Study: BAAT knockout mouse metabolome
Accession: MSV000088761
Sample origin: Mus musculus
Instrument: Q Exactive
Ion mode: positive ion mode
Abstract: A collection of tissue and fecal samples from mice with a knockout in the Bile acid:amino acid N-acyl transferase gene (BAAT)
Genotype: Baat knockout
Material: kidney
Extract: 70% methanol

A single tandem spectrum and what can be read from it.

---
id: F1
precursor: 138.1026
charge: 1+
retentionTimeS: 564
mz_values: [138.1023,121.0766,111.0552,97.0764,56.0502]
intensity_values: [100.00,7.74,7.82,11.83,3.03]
ann: ["C7H12N3+ (precursor)","C7H9N2+ loss of NH3",null,"C5H9N2+ loss of C2H3N","C3H6N+ loss of C4H6N2"]
Annotation: Ion formula C7H12N3+; adduct and structure open.
